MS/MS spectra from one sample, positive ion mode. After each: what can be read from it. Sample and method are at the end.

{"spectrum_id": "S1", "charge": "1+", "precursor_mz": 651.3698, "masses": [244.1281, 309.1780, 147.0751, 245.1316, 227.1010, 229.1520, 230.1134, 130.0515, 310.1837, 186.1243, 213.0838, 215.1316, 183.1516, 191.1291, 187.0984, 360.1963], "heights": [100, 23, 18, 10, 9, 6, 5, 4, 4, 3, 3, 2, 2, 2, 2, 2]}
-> Composition C31H51N6O9+; not identified further. Retention 409 s.
Assigned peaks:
  230.1134 C9H16N3O4+
  244.1281 C10H18N3O4+

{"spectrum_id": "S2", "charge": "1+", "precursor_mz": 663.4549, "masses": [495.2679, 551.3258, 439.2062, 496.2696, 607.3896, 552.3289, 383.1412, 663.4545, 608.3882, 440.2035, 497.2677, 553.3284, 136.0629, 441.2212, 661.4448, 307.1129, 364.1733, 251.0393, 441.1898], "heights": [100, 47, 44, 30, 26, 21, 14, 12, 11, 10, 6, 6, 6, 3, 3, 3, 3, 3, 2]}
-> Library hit: Tris(2,4-di-tert-butylphenyl)phosphate; C42H63O4P; [M+H]+; CC(C)(C)c1ccc(OP(=O)(Oc2ccc(C(C)(C)C)cc2C(C)(C)C)Oc2ccc(C(C)(C)C)cc2C(C)(C)C)c(C(C)(C)C)c1. Belongs to Organic phosphoric acids and derivatives. Retention 606 s.
Assigned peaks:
  383.1412 C22H24O4P+
  495.2679 C30H40O4P+
  551.3258 C34H48O4P+
  607.3896 C38H56O4P+ loss of C4H8
  663.4545 precursor

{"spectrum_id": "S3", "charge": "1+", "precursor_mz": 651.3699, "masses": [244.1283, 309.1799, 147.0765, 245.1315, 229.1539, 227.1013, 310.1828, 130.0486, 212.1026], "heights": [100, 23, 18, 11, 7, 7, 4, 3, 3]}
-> Composition C31H51N6O9+; not identified further. Retention 413 s.
Assigned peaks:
  147.0765 C5H11N2O3+
  227.1013 C10H15N2O4+
  229.1539 C11H21N2O3+
  244.1283 C10H18N3O4+

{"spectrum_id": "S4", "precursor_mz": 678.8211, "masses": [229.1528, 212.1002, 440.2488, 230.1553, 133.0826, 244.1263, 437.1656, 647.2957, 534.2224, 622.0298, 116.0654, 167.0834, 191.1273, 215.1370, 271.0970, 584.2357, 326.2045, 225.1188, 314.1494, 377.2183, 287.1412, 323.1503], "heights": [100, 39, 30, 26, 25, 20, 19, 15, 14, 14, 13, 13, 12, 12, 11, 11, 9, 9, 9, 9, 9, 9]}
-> Unknown. Retention 425 s.

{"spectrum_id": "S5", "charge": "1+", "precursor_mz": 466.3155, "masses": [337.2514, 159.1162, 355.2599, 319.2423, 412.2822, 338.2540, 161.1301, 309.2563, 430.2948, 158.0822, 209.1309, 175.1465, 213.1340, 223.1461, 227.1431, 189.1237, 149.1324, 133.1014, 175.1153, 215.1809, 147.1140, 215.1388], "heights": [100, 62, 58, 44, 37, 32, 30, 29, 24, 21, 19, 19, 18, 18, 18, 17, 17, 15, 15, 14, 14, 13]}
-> glycohyocholic acid, CC(CCC(=O)NCC(=O)O)C1CCC2C3C(O)C(O)C4CC(O)CCC4(C)C3CCC12C or a close isomer (C26H43NO6, [M+H]+). Class: Steroids and steroid derivatives. Retention 426 s.
Chance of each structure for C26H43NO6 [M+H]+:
  glycohyocholic acid, CC(CCC(=O)NCC(=O)O)C1CCC2C3C(O)C(O)C4CC(O)CCC4(C)C3CCC12C (0.24)
  CC(CCC(=O)NCC(=O)O)C1CCC2C3CC(O)C4CC(O)CCC4(C)C3CC(O)C12C (0.10)
  CC(CCC(=O)NCC(=O)O)C1CCC2C3(O)CCC4CC(O)CCC4(C)C3CC(O)C12C (0.05)
  CC12CCC3C(CCC4CCC(O)C(O)C43C)C1CCC2C(CO)CCC(=O)NCC(=O)O (0.04)
  CC(CCC(=O)NCC(=O)O)C1CCC2C3CC(O)C4(O)CC(O)CCC4(C)C3CCC12C (0.04)
  none of these (0.53)
Assigned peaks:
  133.1014 C10H13+
  149.1324 C11H17+
  159.1162 C12H15+
  209.1309 C16H17+
  227.1431 C16H19O+
  309.2563 C23H33+
  319.2423 C24H31+
  337.2514 C24H33O+
  412.2822 C26H38NO3+ loss of 3 H2O
  430.2948 C26H40NO4+ loss of 2 H2O

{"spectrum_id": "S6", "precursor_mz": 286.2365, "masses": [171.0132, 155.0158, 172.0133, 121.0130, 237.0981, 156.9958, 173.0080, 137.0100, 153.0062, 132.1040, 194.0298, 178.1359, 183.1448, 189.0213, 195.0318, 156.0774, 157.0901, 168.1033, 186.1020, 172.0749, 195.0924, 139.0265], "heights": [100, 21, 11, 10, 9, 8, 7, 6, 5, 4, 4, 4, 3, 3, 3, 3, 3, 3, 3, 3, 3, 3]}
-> Unknown. Retention 528 s.

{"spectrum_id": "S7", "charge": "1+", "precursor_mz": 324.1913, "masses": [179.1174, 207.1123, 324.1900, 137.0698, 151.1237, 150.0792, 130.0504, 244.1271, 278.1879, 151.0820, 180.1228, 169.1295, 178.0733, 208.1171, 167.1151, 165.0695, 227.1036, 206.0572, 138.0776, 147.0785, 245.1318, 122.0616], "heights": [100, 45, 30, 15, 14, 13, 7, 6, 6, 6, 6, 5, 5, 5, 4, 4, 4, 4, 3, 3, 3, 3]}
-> Ion C16H26N3O4+, likely [M+H]+ of C16H25N3O4; structure open. Class: Carboxylic acids and derivatives. Retention 414 s.
Assigned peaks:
  130.0504 C5H8NO3+
  137.0698 C7H9N2O+
  150.0792 C8H10N2O+•
  151.1237 C9H15N2+
  165.0695 C13H9+
  179.1174 C10H15N2O+
  207.1123 C11H15N2O2+
  324.1900 precursor

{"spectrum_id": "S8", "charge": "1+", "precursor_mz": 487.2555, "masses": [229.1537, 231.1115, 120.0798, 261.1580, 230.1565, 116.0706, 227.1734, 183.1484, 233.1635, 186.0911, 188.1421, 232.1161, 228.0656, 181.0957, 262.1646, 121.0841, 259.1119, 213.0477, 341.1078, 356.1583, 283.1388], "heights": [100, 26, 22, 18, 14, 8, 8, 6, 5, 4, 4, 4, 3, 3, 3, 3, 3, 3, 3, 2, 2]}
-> Composition C25H35N4O6+; not identified further. Retention 354 s.
Assigned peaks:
  116.0706 C5H10NO2+
  120.0798 C8H10N+
  183.1484 C10H19N2O+
  186.0911 C12H12NO+
  229.1537 C11H21N2O3+
  231.1115 C13H15N2O2+
  233.1635 C14H21N2O+
  261.1580 C15H21N2O2+

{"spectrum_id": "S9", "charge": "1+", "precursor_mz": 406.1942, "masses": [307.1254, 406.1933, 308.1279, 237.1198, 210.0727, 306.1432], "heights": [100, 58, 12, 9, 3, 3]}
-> Ion C18H29N3NaO6+, likely [M+Na]+ of C18H29N3O6; structure open. Retention 384 s.
Assigned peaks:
  237.1198 C10H18N2NaO3+
  307.1254 C13H20N2NaO5+ loss of C5H9NO
  406.1933 precursor

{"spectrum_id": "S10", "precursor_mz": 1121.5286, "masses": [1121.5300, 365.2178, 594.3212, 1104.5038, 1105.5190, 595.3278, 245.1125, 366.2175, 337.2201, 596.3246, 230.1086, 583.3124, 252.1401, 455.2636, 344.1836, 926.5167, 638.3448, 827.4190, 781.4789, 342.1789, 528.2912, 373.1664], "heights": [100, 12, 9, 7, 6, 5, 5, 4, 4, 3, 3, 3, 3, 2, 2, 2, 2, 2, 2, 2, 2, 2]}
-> No annotation. Retention 398 s.

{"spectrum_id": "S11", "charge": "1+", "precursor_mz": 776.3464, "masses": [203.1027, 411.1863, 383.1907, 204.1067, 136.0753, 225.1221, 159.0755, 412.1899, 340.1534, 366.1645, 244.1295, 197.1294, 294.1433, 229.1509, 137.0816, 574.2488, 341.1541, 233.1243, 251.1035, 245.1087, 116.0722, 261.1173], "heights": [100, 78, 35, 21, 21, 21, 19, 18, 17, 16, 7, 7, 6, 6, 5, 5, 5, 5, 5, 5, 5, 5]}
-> Ion C35H50N7O13+, likely [M+H]+ of C35H49N7O13; structure open. Class: Polypeptides. Retention 461 s.
Chance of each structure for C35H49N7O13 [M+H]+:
  CC(C)CC(NC(=O)C1CCC(=O)N1)C(=O)NC(CC(=O)O)C(=O)NC(C)C(=O)NC(Cc1ccc(O)cc1)C(=O)N1CCCC1C(=O)NC(CO)C(=O)O (in silico) (0.10)
  none of these (0.90)
Assigned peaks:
  136.0753 C8H10NO+
  159.0755 C6H11N2O3+
  225.1221 C11H17N2O3+
  233.1243 C8H17N4O4+
  245.1087 C5H17N4O7+
  294.1433 C14H20N3O4+

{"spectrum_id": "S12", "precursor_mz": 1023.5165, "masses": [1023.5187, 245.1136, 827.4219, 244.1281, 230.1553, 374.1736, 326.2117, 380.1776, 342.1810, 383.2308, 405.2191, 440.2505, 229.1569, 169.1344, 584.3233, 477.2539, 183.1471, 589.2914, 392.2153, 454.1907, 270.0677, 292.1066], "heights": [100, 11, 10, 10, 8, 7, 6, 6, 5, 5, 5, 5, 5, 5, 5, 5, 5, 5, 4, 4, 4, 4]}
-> No annotation. Retention 439 s.

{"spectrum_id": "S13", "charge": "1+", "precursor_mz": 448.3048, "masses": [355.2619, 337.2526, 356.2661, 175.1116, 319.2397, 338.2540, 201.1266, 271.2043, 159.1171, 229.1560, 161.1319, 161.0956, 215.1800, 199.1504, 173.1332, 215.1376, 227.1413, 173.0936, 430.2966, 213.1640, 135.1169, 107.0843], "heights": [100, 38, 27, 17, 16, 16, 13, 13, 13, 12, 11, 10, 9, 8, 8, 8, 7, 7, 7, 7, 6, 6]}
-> Composition C26H42NO5+; not identified further. Class: Steroids and steroid derivatives. Retention 462 s.
Assigned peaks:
  135.1169 C10H15+
  159.1171 C12H15+
  161.0956 C11H13O+
  161.1319 C12H17+
  173.1332 C13H17+
  175.1116 C12H15O+
  201.1266 C14H17O+
  213.1640 C16H21+
  215.1800 C16H23+
  227.1413 C16H19O+
  271.2043 C19H27O+
  319.2397 C24H31+
  337.2526 C24H33O+
  355.2619 C24H35O2+ loss of C2H7NO3
  430.2966 C26H40NO4+ loss of H2O

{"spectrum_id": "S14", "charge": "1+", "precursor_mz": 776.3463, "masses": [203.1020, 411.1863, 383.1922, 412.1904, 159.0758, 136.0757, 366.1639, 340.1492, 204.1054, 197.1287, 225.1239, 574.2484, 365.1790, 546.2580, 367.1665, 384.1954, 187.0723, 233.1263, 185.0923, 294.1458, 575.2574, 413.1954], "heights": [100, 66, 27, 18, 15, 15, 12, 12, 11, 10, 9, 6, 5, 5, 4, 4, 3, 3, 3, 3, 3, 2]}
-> Ion C35H50N7O13+, likely [M+H]+ of C35H49N7O13; structure open. Class: Polypeptides. Retention 421 s.
Chance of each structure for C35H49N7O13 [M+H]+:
  CC(C)CC(NC(=O)C1CCC(=O)N1)C(=O)NC(CC(=O)O)C(=O)NC(C)C(=O)NC(Cc1ccc(O)cc1)C(=O)N1CCCC1C(=O)NC(CO)C(=O)O (in silico) (0.10)
  none of these (0.90)
Assigned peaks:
  136.0757 C8H10NO+
  159.0758 C6H11N2O3+
  197.1287 C10H17N2O2+
  203.1020 C8H15N2O4+
  225.1239 C11H17N2O3+

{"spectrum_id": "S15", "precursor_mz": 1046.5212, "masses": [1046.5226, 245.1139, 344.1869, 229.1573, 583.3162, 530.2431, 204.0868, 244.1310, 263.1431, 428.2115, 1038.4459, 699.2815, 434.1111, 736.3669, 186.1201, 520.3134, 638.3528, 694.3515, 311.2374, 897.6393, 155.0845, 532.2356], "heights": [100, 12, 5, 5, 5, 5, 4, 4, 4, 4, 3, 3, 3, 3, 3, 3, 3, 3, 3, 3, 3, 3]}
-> No annotation. Retention 470 s.

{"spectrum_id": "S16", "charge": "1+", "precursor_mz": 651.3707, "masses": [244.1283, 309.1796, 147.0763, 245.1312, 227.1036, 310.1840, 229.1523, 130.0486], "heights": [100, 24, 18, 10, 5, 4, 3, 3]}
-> Composition C31H51N6O9+; not identified further. Retention 411 s.
Assigned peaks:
  147.0763 C5H11N2O3+
  244.1283 C10H18N3O4+
  309.1796 C16H25N2O4+

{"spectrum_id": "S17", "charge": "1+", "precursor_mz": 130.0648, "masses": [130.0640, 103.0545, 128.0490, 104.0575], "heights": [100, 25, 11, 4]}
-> Composition C9H8N+; not identified further. Retention 467 s.
Assigned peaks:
  103.0545 C8H7+ loss of HCN
  130.0640 precursor

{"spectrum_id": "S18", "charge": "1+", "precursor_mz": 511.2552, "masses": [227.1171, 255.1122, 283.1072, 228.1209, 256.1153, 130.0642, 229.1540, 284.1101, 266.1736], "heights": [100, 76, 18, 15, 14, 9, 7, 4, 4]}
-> Ion C27H35N4O6+, likely [M+H]+ of C27H34N4O6; structure open. Retention 387 s.
Assigned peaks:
  130.0642 C9H8N+
  227.1171 C14H15N2O+
  229.1540 C11H21N2O3+
  255.1122 C15H15N2O2+
  283.1072 C16H15N2O3+

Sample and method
Organism: Cutibacterium acnes
Mass spectrometer: maXis
Method: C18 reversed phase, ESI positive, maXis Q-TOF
Strain: KPA171202
Medium: BHI liquid medium
Setting: anaerobic culture
Treatment: monoculture
Material: culture supernatant XAD16 extract
Title: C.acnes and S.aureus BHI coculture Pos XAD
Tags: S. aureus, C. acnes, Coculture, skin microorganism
